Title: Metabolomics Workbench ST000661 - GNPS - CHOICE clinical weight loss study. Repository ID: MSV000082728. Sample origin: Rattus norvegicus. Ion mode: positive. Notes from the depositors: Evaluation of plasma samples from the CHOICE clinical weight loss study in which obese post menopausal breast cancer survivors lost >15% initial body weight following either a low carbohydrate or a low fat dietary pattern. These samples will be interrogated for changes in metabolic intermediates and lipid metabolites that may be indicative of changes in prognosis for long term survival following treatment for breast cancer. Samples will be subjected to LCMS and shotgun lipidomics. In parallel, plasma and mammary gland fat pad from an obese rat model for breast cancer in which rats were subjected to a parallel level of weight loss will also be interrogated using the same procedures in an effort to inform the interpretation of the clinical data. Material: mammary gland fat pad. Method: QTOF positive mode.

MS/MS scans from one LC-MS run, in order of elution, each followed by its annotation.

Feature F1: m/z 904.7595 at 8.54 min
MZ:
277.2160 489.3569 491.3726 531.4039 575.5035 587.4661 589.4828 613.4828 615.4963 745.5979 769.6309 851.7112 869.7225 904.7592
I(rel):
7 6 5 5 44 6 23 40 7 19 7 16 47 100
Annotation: C55H102NO8+; most likely C55H98O8 as [M+NH4]+. No structure assigned.
Peaks: 277.2160 C18H29O2+; 489.3569 C30H49O5+; 491.3726 C30H51O5+; 531.4039 C33H55O5+; 575.5035 C37H67O4+; 587.4661 C37H63O5+; 589.4828 C37H65O5+; 615.4963 C39H67O5+; 745.5979 C46H81O7+; 851.7112 C55H95O6+; 869.7225 C55H97O7+; 904.7592 C55H102NO8+ precursor

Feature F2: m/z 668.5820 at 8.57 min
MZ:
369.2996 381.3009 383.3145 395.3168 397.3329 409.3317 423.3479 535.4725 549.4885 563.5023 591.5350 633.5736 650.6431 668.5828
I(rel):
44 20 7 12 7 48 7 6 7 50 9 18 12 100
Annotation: Composition C40H78NO6+; not identified further. Likely class: Glycerolipids.
Peaks: 369.2996 C22H41O4+; 381.3009 C23H41O4+; 383.3145 C23H43O4+; 395.3168 C24H43O4+; 397.3329 C24H45O4+; 409.3317 C25H45O4+; 423.3479 C26H47O4+; 535.4725 C34H63O4+; 549.4885 C35H65O4+; 563.5023 C36H67O4+; 591.5350 C38H71O4+; 633.5736 C40H75NO4+•; 668.5828 C40H78NO6+ precursor

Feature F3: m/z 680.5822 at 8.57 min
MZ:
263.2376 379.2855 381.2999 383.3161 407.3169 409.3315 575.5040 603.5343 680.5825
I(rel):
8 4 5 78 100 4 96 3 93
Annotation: C41H78NO6+; most likely C41H74O6 as [M+NH4]+. No structure assigned. Likely class: Glycerolipids.
Peaks: 263.2376 C18H31O+; 379.2855 C23H39O4+; 381.2999 C23H41O4+; 383.3161 C23H43O4+; 407.3169 C25H43O4+; 575.5040 C37H67O4+; 680.5825 C41H78NO6+ precursor

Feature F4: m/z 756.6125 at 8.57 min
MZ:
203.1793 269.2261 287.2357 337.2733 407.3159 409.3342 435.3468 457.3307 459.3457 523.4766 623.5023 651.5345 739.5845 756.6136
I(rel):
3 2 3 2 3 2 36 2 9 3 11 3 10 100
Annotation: Level 3: TG 44:6 | C47H78O6 | [M+NH4]+. Sum composition; the individual chains are not resolved.
Peaks: 203.1793 C15H23+; 269.2261 C20H29+; 287.2357 C20H31O+; 337.2733 C21H37O3+; 407.3159 C25H43O4+; 435.3468 C27H47O4+; 457.3307 C29H45O4+; 459.3457 C29H47O4+; 623.5023 C41H67O4+; 651.5345 C43H71O4+; 739.5845 C47H79O6+; 756.6136 C47H82NO6+ precursor

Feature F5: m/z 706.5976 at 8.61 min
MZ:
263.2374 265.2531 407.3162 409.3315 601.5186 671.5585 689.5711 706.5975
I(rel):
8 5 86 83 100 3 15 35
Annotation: C43H80NO6+; most likely C43H76O6 as [M+NH4]+. No structure assigned.
Peaks: 263.2374 C18H31O+; 265.2531 C18H33O+; 407.3162 C25H43O4+; 409.3315 C25H45O4+; 601.5186 C39H69O4+; 689.5711 C43H77O6+; 706.5975 C43H80NO6+ precursor

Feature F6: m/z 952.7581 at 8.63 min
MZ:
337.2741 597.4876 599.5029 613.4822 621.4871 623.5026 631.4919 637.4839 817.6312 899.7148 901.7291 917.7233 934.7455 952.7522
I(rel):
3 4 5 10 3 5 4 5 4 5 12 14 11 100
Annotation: Composition C57H103NNaO8+; not identified further. This ion alone may not settle the call.
Peaks: 621.4871 C39H66NaO4+; 637.4839 C39H66NaO5+; 934.7455 C57H101NNaO7+; 952.7522 C57H103NNaO8+ precursor

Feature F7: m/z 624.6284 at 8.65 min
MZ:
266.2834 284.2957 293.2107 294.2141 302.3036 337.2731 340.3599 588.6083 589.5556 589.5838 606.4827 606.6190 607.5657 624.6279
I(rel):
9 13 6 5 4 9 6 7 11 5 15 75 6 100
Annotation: Tentative: Cer 40:0;O2 (C40H81NO3, [M+H]+). Sum composition; the individual chains are not resolved.
Peaks: 266.2834 C18H36N+; 284.2957 C18H38NO+; 302.3036 C18H40NO2+; 340.3599 C22H46NO+; 588.6083 C40H78NO+; 606.6190 C40H80NO2+; 624.6279 C40H82NO3+ precursor

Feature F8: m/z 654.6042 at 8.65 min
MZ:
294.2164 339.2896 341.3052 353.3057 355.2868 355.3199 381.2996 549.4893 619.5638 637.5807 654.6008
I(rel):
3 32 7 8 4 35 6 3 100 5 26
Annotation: Head-group and chain ions give diacylglycerol: DG 18:1_19:0, C40H76O5, [M+NH4]+.
Peaks: 339.2896 C21H39O3+; 341.3052 C21H41O3+; 353.3057 C22H41O3+; 355.3199 C22H43O3+; 619.5638 C40H75O4+; 637.5807 C40H77O5+; 654.6008 C40H80NO5+ precursor

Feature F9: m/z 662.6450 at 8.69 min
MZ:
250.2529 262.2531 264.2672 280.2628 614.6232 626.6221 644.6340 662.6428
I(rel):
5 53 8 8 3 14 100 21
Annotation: C43H84NO3+; most likely C43H83NO3 as [M+H]+. No structure assigned.
Peaks: 250.2529 C17H32N+; 262.2531 C18H32N+; 264.2672 C18H34N+; 280.2628 C18H34NO+; 626.6221 C43H80NO+; 644.6340 C43H82NO2+; 662.6428 C43H84NO3+ precursor

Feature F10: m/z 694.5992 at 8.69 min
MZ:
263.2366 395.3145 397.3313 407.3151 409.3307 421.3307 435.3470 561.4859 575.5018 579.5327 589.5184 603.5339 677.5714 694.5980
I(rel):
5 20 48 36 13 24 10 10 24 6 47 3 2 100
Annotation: Level 3: TG 39:2 | C42H76O6 | [M+NH4]+.
Peaks: 263.2366 C18H31O+; 395.3145 C24H43O4+; 397.3313 C24H45O4+; 407.3151 C25H43O4+; 409.3307 C25H45O4+; 421.3307 C26H45O4+; 435.3470 C27H47O4+; 561.4859 C36H65O4+; 575.5018 C37H67O4+; 579.5327 C37H71O4+; 589.5184 C38H69O4+; 603.5339 C39H71O4+; 694.5980 C42H80NO6+ precursor

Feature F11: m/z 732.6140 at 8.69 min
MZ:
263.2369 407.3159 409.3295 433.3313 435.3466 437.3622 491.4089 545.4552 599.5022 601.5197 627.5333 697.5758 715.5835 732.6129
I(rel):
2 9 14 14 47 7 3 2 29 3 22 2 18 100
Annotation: Lipid: TG 42:4 (C45H78O6, [M+NH4]+).
Peaks: 263.2369 C18H31O+; 407.3159 C25H43O4+; 409.3295 C25H45O4+; 433.3313 C27H45O4+; 435.3466 C27H47O4+; 437.3622 C27H49O4+; 491.4089 C31H55O4+; 545.4552 C35H61O4+; 599.5022 C39H67O4+; 601.5197 C39H69O4+; 627.5333 C41H71O4+; 697.5758 C45H77O5+; 715.5835 C45H79O6+; 732.6129 C45H82NO6+ precursor

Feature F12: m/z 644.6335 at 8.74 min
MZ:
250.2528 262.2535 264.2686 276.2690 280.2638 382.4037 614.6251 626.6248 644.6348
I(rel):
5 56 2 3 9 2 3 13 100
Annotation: Composition C43H82NO2+; not identified further.
Peaks: 250.2528 C17H32N+; 262.2535 C18H32N+; 276.2690 C19H34N+; 280.2638 C18H34NO+; 614.6251 C42H80NO+; 626.6248 C43H80NO+; 644.6348 C43H82NO2+ precursor

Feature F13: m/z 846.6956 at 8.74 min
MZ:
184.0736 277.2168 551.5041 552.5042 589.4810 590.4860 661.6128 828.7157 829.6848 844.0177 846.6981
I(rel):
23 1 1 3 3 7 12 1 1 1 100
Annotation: phosphatidylcholine; PC 40:0; C48H96NO8P; [M+H]+.
Peaks: 184.0736 C5H15NO4P+; 551.5041 C35H67O4+; 661.6128 C43H81O4+; 846.6981 C48H97NO8P+ precursor

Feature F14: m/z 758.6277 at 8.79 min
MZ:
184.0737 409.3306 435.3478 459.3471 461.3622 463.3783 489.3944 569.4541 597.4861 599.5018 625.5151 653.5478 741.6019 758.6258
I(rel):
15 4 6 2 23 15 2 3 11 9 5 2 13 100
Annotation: triacylglycerol; TG 44:5; C47H80O6; [M+NH4]+.
Peaks: 409.3306 C25H45O4+; 435.3478 C27H47O4+; 459.3471 C29H47O4+; 461.3622 C29H49O4+; 463.3783 C29H51O4+; 489.3944 C31H53O4+; 569.4541 C37H61O4+; 597.4861 C39H65O4+; 599.5018 C39H67O4+; 625.5151 C41H69O4+; 653.5478 C43H73O4+; 741.6019 C47H81O6+; 758.6258 C47H84NO6+ precursor

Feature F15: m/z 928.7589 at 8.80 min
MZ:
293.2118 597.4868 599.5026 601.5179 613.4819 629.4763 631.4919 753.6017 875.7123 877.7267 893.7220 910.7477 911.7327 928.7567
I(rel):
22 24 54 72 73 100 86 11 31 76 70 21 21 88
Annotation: Composition C57H102NO8+; not identified further. Likely class: Glycerolipids.
Peaks: 293.2118 C18H29O3+; 597.4868 C39H65O4+; 599.5026 C39H67O4+; 601.5179 C39H69O4+; 613.4819 C39H65O5+; 629.4763 C39H65O6+; 631.4919 C39H67O6+; 753.6017 C48H81O6+; 875.7123 C57H95O6+; 893.7220 C57H97O7+; 910.7477 C57H100NO7+; 911.7327 C57H99O8+; 928.7567 C57H102NO8+ precursor

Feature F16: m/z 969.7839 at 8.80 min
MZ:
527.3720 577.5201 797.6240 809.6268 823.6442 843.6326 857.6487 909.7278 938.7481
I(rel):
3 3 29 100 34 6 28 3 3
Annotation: Composition C59H105N2O8+; not identified further. This ion alone may not settle the call.
Peaks: 797.6240 C50H85O7+; 809.6268 C51H85O7+; 823.6442 C52H87O7+

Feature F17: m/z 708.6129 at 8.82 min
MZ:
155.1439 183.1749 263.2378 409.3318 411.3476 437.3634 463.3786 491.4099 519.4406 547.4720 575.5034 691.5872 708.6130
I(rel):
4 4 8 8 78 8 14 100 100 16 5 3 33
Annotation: triacylglycerol; TG 40:2; C43H78O6; [M+NH4]+.
Peaks: 155.1439 C10H19O+; 263.2378 C18H31O+; 409.3318 C25H45O4+; 411.3476 C25H47O4+; 437.3634 C27H49O4+; 463.3786 C29H51O4+; 491.4099 C31H55O4+; 519.4406 C33H59O4+; 547.4720 C35H63O4+; 575.5034 C37H67O4+; 708.6130 C43H82NO6+ precursor

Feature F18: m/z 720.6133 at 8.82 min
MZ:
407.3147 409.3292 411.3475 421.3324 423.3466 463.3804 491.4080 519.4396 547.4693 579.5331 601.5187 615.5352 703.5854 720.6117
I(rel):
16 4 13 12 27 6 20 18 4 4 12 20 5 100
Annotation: Level 3: TG 41:3 | C44H78O6 | [M+NH4]+.
Peaks: 407.3147 C25H43O4+; 409.3292 C25H45O4+; 411.3475 C25H47O4+; 421.3324 C26H45O4+; 423.3466 C26H47O4+; 463.3804 C29H51O4+; 491.4080 C31H55O4+; 519.4396 C33H59O4+; 547.4693 C35H63O4+; 579.5331 C37H71O4+; 601.5187 C39H69O4+; 615.5352 C40H71O4+; 703.5854 C44H79O6+; 720.6117 C44H82NO6+ precursor

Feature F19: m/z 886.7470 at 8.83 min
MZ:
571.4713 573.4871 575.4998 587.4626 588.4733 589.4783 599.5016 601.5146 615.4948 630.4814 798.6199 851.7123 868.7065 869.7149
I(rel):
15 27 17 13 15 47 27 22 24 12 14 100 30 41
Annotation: Ion formula probably C55H100NO7+.
Peaks: 571.4713 C37H63O4+; 573.4871 C37H65O4+; 575.4998 C37H67O4+; 588.4733 C37H64O5+•; 599.5016 C39H67O4+; 615.4948 C39H67O5+; 851.7123 C55H95O6+

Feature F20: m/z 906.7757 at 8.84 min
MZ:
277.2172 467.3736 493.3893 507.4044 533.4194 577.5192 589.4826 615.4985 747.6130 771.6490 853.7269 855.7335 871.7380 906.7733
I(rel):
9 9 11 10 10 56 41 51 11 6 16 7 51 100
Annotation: C55H100O8, [M+NH4]+: TG 52:3;O2 or an isomer (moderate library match). Compound class: triacylglycerol.
Peaks: 277.2172 C18H29O2+; 533.4194 C33H57O5+; 577.5192 C37H69O4+; 589.4826 C37H65O5+; 853.7269 C55H97O6+; 871.7380 C55H99O7+; 906.7733 C55H104NO8+ precursor
